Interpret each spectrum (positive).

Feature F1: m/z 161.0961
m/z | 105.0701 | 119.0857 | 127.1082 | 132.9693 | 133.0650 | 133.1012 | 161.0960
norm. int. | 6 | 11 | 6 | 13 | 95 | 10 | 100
label | C8H9+ | C9H11+ | - | - | C9H9O+ | C10H13+ | precursor
-> Ion formula C11H13O+; adduct and structure open. (p = 1.00). Retention time: 234 s.
Ranked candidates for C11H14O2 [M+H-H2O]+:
  Ethyl 3-phenylpropionate, CCOC(=O)CCc1ccccc1: 0.44
  none of these: 0.56

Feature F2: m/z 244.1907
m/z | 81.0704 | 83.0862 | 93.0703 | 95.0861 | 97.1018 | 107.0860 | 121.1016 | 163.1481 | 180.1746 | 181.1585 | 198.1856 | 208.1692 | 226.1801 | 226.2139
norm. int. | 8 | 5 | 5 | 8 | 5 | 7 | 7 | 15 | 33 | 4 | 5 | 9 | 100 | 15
label | C6H9+ | C6H11+ | C7H9+ | C7H11+ | C7H13+ | C8H11+ | C9H13+ | C12H19+ | C12H22N+ | C12H21O+ | C12H24NO+ | C13H22NO+ | C13H24NO2+ | -
-> Ion C13H26NO3+, likely [M+H]+ of C13H25NO3; structure open. (p = 0.98). Retention time: 288 s.
Ranked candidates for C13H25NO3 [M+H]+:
  13-amino-13-oxotridecanoic acid, NC(=O)CCCCCCCCCCCC(=O)O (in silico): 0.21
  none of these: 0.79

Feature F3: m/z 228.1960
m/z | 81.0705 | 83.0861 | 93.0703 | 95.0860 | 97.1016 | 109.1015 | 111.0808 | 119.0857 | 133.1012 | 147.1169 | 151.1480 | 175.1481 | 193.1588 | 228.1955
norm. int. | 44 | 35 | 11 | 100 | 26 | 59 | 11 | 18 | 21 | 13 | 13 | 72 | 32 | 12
label | C6H9+ | C6H11+ | C7H9+ | C7H11+ | C7H13+ | C8H13+ | C7H11O+ | C9H11+ | C10H13+ | C11H15+ | C11H19+ | C13H19+ | C13H21O+ | precursor
-> Ion formula C13H26NO2+; adduct and structure open. Class: Fatty Acyls. (p = 1.00). Retention time: 314 s.

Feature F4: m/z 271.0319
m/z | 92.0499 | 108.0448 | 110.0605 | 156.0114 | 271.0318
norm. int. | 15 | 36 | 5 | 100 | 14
label | C6H6N+ (piece *c1ccc(N)cc1) | C6H6NO+ | C6H8NO+ | C6H6NO2S+ (piece *S(=O)(=O)c1ccc(N)cc1) | precursor
-> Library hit: sulfamethizole; C9H10N4O2S2; [M+H]+; c1(S(=O)(=O)Nc2nnc(C)s2)ccc(N)cc1. Stereochemistry is not determined. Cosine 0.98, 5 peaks. Retention time: 204 s.

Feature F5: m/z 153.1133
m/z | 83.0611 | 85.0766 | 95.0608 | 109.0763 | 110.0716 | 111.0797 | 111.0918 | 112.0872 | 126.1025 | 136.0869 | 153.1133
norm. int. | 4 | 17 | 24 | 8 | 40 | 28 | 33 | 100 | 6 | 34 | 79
label | C4H7N2+ | C4H9N2+ | C5H7N2+ | C6H9N2+ | C5H8N3+ | - | C6H11N2+ | C5H10N3+ | C6H12N3+ | C7H10N3+ | precursor
-> Ion formula C7H13N4+; adduct and structure open. (p = 1.00). Retention time: 395 s.

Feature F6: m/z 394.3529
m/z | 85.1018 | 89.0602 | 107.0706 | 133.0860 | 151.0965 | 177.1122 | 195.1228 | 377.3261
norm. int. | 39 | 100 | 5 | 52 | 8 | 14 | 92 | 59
label | C6H13+ | - | C4H11O3+ | - | C6H15O4+ | - | C8H19O5+ | C21H45O5+
-> Ion C21H48NO5+, likely [M+NH4]+ of C21H44O5; structure open. Class: Organooxygen compounds. (p = 0.94). Retention time: 373 s.
Ranked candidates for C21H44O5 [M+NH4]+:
  2-[2-[2-(2-tridecoxyethoxy)ethoxy]ethoxy]ethanol, CCCCCCCCCCCCCOCCOCCOCCOCCO: 0.13
  2-[2-[2-(2-tridecan-7-yloxyethoxy)ethoxy]ethoxy]ethanol, CCCCCCC(CCCCCC)OCCOCCOCCOCCO: 0.06
  CCCCCCCCCCCC(C)OCCOCCOCCOCCO (in silico): 0.04
  none of these: 0.77

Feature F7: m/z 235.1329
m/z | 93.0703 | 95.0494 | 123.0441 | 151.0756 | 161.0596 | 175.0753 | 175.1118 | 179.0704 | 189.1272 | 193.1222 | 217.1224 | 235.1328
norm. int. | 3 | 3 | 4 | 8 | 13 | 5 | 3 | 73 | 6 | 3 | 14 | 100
label | C7H9+ | C6H7O+ | C7H7O2+ | C9H11O2+ | C10H9O2+ | C11H11O2+ | C12H15O+ | C10H11O3+ | C13H17O+ | C12H17O2+ | C14H17O2+ | precursor
-> Ion formula C14H19O3+; adduct and structure open. (p = 1.00). Retention time: 335 s.

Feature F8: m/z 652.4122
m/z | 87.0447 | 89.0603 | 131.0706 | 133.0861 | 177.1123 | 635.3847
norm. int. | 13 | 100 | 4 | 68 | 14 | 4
label | C4H7O2+ | C4H9O2+ | C6H11O3+ | C6H13O3+ | C8H17O4+ | -
-> C28H58O15, [M+NH4]+: HO-PEG14-OH or an isomer (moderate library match). OCCOCCOCCOCCOCCOCCOCCOCCOCCOCCOCCOCCOCCOCCO. Retention time: 205 s.

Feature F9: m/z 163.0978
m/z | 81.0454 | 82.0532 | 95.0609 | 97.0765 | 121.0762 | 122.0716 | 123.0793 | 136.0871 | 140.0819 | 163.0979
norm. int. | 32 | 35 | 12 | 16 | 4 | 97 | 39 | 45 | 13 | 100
label | C4H5N2+ | - | C5H7N2+ | C5H9N2+ | C7H9N2+ | C6H8N3+ | C6H9N3+• | C7H10N3+ | - | precursor
-> Ion formula C8H11N4+; adduct and structure open. (p = 1.00). Retention time: 424 s.

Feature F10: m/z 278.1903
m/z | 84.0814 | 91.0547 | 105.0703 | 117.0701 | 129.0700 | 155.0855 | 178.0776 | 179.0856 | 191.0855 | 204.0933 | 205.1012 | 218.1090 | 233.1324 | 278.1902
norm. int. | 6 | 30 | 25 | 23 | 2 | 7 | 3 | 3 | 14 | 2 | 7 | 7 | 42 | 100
label | C5H10N+ | C7H7+ benzyl/tropylium | C8H9+ | C9H9+ | C10H9+ | C12H11+ | - | C14H11+ | C15H11+ | - | C16H13+ (piece *C=C1c2ccccc2CCc2ccccc21) | C17H14+• | C18H17+ | precursor
-> [M+H]+, C20H23N, c1cccc2c1C(=CCCN(C)C)c1ccccc1CC2, Amitriptyline [level 2]. Retention time: 292 s.

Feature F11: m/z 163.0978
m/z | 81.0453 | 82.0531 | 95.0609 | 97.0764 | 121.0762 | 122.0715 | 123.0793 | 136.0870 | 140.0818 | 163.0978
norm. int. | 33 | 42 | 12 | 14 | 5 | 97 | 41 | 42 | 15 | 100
label | C4H5N2+ | - | C5H7N2+ | C5H9N2+ | C7H9N2+ | C6H8N3+ | C6H9N3+• | C7H10N3+ | - | precursor
-> Ion formula C8H11N4+; adduct and structure open. (p = 1.00). Retention time: 404 s.

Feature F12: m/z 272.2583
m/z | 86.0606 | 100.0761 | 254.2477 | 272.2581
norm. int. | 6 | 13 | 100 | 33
label | C4H8NO+ | C5H10NO+ | C16H32NO+ | precursor
-> Ion C16H34NO2+, likely [M+H]+ of C16H33NO2; structure open. (p = 0.81). Retention time: 320 s.
Ranked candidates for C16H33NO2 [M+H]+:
  CCCCCCCCCCCCN1CCOC(O)C1 (in silico): 0.11
  none of these: 0.89

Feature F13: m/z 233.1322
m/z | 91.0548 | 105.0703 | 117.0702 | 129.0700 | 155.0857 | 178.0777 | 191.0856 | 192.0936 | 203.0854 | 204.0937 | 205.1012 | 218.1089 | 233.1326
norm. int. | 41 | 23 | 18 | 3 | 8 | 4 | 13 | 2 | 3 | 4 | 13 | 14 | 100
label | C7H7+ | C8H9+ | C9H9+ | C10H9+ | C12H11+ | - | C15H11+ | - | C16H11+ | - | C16H13+ | C17H14+• | precursor
-> Ion formula C18H17+; adduct and structure open. (p = 1.00). Retention time: 289 s.

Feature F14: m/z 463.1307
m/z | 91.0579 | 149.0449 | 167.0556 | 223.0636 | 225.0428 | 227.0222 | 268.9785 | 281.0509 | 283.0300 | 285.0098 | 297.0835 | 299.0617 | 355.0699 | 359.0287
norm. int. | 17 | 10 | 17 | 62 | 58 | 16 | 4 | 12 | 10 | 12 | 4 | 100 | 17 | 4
label | C4H11S+ | - | - | - | - | - | - | C16H11NO2S+• | C15H9NO3S+• | - | - | C16H13NO3S+• | C19H10F3N2O2+ | -
-> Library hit: CC1CN(c2ccc(OC(F)(F)F)cc2)CC(C)N1S(=O)(=O)c1cccc2c1CC(C(=O)O)C2; C23H25F3N2O5S; [M+H-2H2O]+. A positional isomer or stereoisomer could give the same spectrum. Retention time: 368 s.

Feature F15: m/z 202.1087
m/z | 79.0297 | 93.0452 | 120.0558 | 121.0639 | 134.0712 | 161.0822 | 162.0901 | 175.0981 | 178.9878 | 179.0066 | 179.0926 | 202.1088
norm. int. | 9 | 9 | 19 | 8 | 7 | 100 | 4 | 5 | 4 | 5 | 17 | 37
label | C4H3N2+ | C5H5N2+ | C6H6N3+ | - | C7H8N3+ | C8H9N4+ | - | C9H11N4+ | - | - | - | precursor
-> Ion formula C10H12N5+; adduct and structure open. (p = 0.99). Retention time: 386 s.

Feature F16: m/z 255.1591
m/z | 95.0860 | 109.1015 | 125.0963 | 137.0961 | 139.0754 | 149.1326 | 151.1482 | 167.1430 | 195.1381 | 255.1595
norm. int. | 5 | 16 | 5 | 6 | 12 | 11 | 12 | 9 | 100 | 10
label | C7H11+ | C8H13+ | C8H13O+ | C9H13O+ | C8H11O2+ | C11H17+ | C11H19+ | C11H19O+ | C12H19O2+ | precursor
-> Ion formula C14H23O4+; adduct and structure open. (p = 0.99). Retention time: 318 s.

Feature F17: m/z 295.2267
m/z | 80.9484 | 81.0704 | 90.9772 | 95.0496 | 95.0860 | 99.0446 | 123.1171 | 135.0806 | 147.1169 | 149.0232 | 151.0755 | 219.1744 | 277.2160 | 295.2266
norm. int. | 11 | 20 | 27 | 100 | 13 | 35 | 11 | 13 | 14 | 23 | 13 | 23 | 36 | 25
label | - | C6H9+ | - | C6H7O+ | C7H11+ | C5H7O2+ | C9H15+ | C9H11O+ | C11H15+ | - | C9H11O2+ | C15H23O+ | C18H29O2+ | precursor
-> Ion formula C18H31O3+; adduct and structure open. (p = 1.00). Retention time: 328 s.

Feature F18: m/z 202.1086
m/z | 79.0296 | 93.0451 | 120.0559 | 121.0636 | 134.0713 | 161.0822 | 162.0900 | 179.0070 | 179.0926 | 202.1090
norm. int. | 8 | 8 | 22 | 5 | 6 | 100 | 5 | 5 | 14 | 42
label | C4H3N2+ | C5H5N2+ | C6H6N3+ | - | C7H8N3+ | C8H9N4+ | - | - | - | precursor
-> Ion formula C10H12N5+; adduct and structure open. (p = 0.99). Retention time: 408 s.

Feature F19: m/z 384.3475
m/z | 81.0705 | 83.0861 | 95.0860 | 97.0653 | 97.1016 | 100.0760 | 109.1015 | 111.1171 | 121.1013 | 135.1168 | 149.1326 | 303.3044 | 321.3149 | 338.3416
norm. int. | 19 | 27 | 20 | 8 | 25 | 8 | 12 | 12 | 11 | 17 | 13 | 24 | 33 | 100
label | C6H9+ | C6H11+ | C7H11+ | C6H9O+ | C7H13+ | C5H10NO+ | C8H13+ | C8H15+ | C9H13+ | C10H15+ | C11H17+ | C22H39+ | C22H41O+ | C22H44NO+
-> Ion C23H46NO3+, likely [M+H]+ of C23H45NO3; structure open. (p = 0.98). Retention time: 403 s.
Ranked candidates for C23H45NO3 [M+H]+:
  23-amino-23-oxotricosanoic acid, NC(=O)CCCCCCCCCCCCCCCCCCCCCC(=O)O: 0.14
  none of these: 0.86

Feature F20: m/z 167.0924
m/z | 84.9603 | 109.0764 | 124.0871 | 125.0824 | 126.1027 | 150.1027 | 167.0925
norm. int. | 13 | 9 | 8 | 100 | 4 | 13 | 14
label | - | C6H9N2+ | C6H10N3+ | C5H9N4+ | - | - | precursor
-> Ion C7H11N4O+, likely [M+H]+ of C7H10N4O; structure open. (p = 0.93). Retention time: 405 s.
Ranked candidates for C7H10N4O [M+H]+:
  CC(=O)Nc1nc(C)nc(C)n1 (in silico): 0.06
  CC(=O)Nc1nnc(C)c(C)n1 (in silico): 0.05
  N-[6-(methylamino)pyrimidin-4-yl]acetamide, CNc1cc(NC(C)=O)ncn1: 0.04
  none of these: 0.85

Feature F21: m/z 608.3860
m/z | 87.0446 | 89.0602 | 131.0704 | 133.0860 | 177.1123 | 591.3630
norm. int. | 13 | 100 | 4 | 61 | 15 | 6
label | C4H7O2+ | C4H9O2+ | - | C6H13O3+ | C8H17O4+ | -
-> C26H54O14, [M+NH4]+: HO-PEG13-OH or an isomer (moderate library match). OCCOCCOCCOCCOCCOCCOCCOCCOCCOCCOCCOCCOCCO. Retention time: 201 s.

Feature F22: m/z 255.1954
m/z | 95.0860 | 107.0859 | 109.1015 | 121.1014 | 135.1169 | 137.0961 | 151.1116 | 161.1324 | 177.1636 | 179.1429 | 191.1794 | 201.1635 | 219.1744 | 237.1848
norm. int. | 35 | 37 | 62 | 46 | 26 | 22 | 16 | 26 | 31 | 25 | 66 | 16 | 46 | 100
label | C7H11+ | C8H11+ | C8H13+ | C9H13+ | C10H15+ | C9H13O+ | C10H15O+ | C12H17+ | C13H21+ | C12H19O+ | C14H23+ | C15H21+ | C15H23O+ | C15H25O2+
-> Ion formula C15H27O3+; adduct and structure open. (p = 1.00). Retention time: 330 s.

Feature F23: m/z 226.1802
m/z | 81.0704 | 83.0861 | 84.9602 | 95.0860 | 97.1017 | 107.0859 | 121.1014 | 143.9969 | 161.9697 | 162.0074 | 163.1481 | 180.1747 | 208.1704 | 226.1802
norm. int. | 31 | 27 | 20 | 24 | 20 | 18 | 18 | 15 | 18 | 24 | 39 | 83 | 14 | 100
label | C6H9+ | C6H11+ | - | C7H11+ | C7H13+ | C8H11+ | C9H13+ | - | - | - | C12H19+ | C12H22N+ | C13H22NO+ | precursor
-> Ion formula C13H24NO2+; adduct and structure open. (p = 1.00). Retention time: 287 s.

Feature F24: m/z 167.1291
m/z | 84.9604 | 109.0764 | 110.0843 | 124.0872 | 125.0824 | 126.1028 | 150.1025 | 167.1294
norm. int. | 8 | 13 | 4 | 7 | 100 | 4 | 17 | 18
label | - | C6H9N2+ | - | C6H10N3+ | C5H9N4+ | C6H12N3+ | C8H12N3+ | precursor
-> Ion formula C8H15N4+; adduct and structure open. (p = 1.00). Retention time: 437 s.

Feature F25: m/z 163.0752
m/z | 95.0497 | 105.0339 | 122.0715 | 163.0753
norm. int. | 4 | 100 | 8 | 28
label | C6H7O+ | C7H5O+ | - | precursor
-> Ion C10H11O2+, likely [M+H]+ of C10H10O2; structure open. (p = 0.97). Retention time: 357 s.
Ranked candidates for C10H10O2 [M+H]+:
  Benzoylacetone, CC(=O)CC(=O)c1ccccc1: 0.37
  Allyl benzoate, C=CCOC(=O)c1ccccc1: 0.22
  1-(7-methoxycyclohepta-1,3,4,6-tetraen-1-yl)ethanone, COC1=CC=C=CC=C1C(C)=O: 0.11
  none of these: 0.30

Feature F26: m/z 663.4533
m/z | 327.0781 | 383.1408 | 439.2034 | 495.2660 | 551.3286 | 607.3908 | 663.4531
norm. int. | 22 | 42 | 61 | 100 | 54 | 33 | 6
label | - | C22H24O4P+ | C26H32O4P+ | C30H40O4P+ | C34H48O4P+ | C38H56O4P+ | precursor
-> [M+H]+ of Tris(2,4-di-tert-butylphenyl)phosphate (C42H63O4P); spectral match. CC(C)(C)c1ccc(OP(=O)(Oc2ccc(C(C)(C)C)cc2C(C)(C)C)Oc2ccc(C(C)(C)C)cc2C(C)(C)C)c(C(C)(C)C)c1. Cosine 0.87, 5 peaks. Retention time: 383 s.

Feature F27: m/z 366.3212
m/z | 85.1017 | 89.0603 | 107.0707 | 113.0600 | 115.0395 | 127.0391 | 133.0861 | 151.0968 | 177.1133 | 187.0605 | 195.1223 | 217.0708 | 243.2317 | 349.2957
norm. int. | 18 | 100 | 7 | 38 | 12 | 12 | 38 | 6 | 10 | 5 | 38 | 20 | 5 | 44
label | C6H13+ | - | C4H11O3+ | C6H9O2+ | C5H7O3+ | - | - | C6H15O4+ | - | - | C8H19O5+ | - | - | C19H41O5+
-> Ion C19H44NO5+, likely [M+NH4]+ of C19H40O5; structure open. (p = 0.95). Retention time: 367 s.
Ranked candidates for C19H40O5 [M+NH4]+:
  2-[2-[2-(2-undecoxyethoxy)ethoxy]ethoxy]ethanol, CCCCCCCCCCCOCCOCCOCCOCCO: 0.49
  none of these: 0.51

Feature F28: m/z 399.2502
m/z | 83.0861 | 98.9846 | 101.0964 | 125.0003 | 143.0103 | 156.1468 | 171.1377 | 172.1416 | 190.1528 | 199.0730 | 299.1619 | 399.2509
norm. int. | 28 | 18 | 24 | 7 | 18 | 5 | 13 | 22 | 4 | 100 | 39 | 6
label | C6H11+ | H4O4P+ | C6H13O+ | C2H6O4P+ | C2H8O5P+ | - | - | - | - | C6H16O5P+ | C12H28O6P+ | precursor
-> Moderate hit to Tri(butoxyethyl)phosphate, CCCCOCCOP(=O)(OCCOCCCC)OCCOCCCC; C18H39O7P as [M+H]+. The formula is firmer than the structure. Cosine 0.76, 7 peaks. Retention time: 358 s.

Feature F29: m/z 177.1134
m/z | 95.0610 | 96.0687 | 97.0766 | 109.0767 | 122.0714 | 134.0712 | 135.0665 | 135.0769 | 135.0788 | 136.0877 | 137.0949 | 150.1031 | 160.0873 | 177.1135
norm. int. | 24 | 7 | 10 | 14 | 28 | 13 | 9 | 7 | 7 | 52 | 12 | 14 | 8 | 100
label | C5H7N2+ | - | C5H9N2+ | C6H9N2+ | C6H8N3+ | C7H8N3+ | C6H7N4+ | - | C7H9N3+• | C7H10N3+ | C7H11N3+• | C8H12N3+ | C9H10N3+ | precursor
-> Ion formula C9H13N4+; adduct and structure open. (p = 1.00). Retention time: 460 s.

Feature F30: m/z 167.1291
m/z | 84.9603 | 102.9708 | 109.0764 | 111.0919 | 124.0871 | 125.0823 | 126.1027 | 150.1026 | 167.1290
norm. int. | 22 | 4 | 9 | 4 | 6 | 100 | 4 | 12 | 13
label | - | - | C6H9N2+ | C6H11N2+ | C6H10N3+ | C5H9N4+ | C6H12N3+ | C8H12N3+ | precursor
-> Ion formula C8H15N4+; adduct and structure open. (p = 1.00). Retention time: 396 s.

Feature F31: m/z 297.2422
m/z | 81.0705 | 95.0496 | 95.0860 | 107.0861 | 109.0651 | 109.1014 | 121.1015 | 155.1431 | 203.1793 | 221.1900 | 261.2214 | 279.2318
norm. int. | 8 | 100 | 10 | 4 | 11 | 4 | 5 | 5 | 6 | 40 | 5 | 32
label | C6H9+ | C6H7O+ | C7H11+ | C8H11+ | C7H9O+ | C8H13+ | C9H13+ | C10H19O+ | C15H23+ | C15H25O+ | C18H29O+ | C18H31O2+
-> Ion formula C18H33O3+; adduct and structure open. (p = 0.98). Retention time: 358 s.

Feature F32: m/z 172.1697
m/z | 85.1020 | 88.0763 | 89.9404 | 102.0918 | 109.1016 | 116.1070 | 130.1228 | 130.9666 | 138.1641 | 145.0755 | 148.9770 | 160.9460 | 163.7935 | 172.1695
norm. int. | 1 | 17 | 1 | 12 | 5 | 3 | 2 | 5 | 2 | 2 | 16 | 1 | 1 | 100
label | C6H13+ | C4H10NO+ | - | C5H12NO+ | C8H13+ | C6H14NO+ | C7H16NO+ | - | - | - | - | - | - | precursor
-> Ion C10H22NO+, likely [M+H]+ of C10H21NO; structure open. (p = 0.97). Retention time: 327 s.
Ranked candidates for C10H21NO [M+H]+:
  Decanamide, CCCCCCCCCC(N)=O: 0.12
  N,N-Dimethyloctanamide, CCCCCCCC(=O)N(C)C: 0.07
  none of these: 0.81

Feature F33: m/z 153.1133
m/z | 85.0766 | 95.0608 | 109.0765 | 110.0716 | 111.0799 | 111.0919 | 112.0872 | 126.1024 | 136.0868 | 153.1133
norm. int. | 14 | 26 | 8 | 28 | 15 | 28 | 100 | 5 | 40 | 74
label | C4H9N2+ | C5H7N2+ | C6H9N2+ | C5H8N3+ | - | C6H11N2+ | C5H10N3+ | C6H12N3+ | C7H10N3+ | precursor
-> Tentative composition C7H13N4+. (p = 0.84). Retention time: 468 s.

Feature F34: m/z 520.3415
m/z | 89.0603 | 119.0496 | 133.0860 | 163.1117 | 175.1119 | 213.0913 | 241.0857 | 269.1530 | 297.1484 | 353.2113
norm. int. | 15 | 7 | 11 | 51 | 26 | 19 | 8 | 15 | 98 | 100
label | - | C8H7O+ | - | C11H15O+ | C12H15O+ | C14H13O2+ | C15H13O3+ | - | C19H21O3+ | C23H29O3+
-> Ion C33H46NO4+, likely [M+NH4]+ of C33H42O4; structure open. (p = 0.95). Retention time: 380 s.

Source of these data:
Acquired on: Q Exactive
Run type: blank
Study: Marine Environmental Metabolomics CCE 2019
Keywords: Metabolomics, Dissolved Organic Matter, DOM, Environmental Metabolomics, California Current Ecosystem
